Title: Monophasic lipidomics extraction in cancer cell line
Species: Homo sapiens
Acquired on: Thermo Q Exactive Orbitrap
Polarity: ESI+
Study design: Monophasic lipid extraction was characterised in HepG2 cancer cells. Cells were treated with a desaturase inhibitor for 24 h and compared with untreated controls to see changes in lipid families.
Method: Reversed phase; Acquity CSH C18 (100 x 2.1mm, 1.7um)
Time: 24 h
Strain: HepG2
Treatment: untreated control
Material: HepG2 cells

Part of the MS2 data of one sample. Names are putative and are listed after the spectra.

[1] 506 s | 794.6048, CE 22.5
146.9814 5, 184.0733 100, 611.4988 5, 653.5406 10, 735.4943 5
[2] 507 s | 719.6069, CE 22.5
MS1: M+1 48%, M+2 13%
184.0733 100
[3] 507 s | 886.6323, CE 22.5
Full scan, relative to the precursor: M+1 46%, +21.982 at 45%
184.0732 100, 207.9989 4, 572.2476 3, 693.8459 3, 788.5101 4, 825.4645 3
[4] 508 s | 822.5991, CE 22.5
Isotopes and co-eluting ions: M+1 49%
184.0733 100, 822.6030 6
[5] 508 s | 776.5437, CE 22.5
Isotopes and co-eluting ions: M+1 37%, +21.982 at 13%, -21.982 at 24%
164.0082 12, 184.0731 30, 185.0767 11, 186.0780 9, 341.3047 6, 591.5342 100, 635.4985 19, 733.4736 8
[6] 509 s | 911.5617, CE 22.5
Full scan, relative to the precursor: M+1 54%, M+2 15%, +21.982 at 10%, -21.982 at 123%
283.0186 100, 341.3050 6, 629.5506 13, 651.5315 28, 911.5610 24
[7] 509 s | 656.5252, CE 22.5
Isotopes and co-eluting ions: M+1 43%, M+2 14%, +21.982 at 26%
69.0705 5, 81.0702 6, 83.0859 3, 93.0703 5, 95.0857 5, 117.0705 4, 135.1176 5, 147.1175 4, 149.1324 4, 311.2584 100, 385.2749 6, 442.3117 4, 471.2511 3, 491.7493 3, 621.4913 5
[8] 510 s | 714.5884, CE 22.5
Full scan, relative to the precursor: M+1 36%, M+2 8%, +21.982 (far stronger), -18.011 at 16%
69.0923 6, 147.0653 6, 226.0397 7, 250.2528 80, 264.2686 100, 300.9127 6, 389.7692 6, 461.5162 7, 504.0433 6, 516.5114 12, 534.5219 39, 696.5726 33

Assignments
1 (794.6048): C46H85NO7P+; most likely C46H84NO7P as [M+H]+. No structure assigned.
Annotated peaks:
m/z 184.0733 C5H15NO4P+
m/z 611.4988 C33H72O7P+
2 (719.6069): C40H84N2O6P+; most likely C40H83N2O6P as [M+H]+. No structure assigned.
Annotated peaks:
m/z 184.0733 C5H15NO4P+
3 (886.6323): PC 44:8, C52H88NO8P, [M+H]+; phosphatidylcholine by its class-specific fragments.
Annotated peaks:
m/z 184.0732 C5H15NO4P+
4 (822.5991): Ion formula probably C47H85NO8P+.
Annotated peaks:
m/z 184.0733 C5H15NO4P+
m/z 822.6030 precursor
5 (776.5437): [M+H]+ of PS 35:1, C41H78NO10P (rule-based lipid annotation).
Annotated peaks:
m/z 341.3047 C21H41O3+
m/z 591.5342 C38H71O4+
m/z 635.4985 C35H72O7P+
6 (911.5617): Lipid PI 38:3 (C47H85O13P, [M+Na]+); chains and positions are not fixed.
Annotated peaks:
m/z 283.0186 C6H13NaO9P+
m/z 341.3050 C21H41O3+
m/z 911.5610 precursor
7 (656.5252): diacylglycerol; DG 16:1_22:6; C41H66O5; [M+NH4]+.
Annotated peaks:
m/z 69.0705 C5H9+
m/z 81.0702 C6H9+
m/z 93.0703 C7H9+
m/z 95.0857 C7H11+
m/z 135.1176 C10H15+
m/z 149.1324 C11H17+
m/z 311.2584 C19H35O3+
m/z 385.2749 C25H37O3+
m/z 621.4913 C41H65O4+ (H2O + NH3 lost)
8 (714.5884): HexCer 35:1;O2, C41H79NO8, [M+H]+; hexosylceramide by its class-specific fragments.
Annotated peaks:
m/z 147.0653 C6H11O4+
m/z 250.2528 C17H32N+
m/z 264.2686 C18H34N+
m/z 516.5114 C35H66NO+
m/z 534.5219 C35H68NO2+
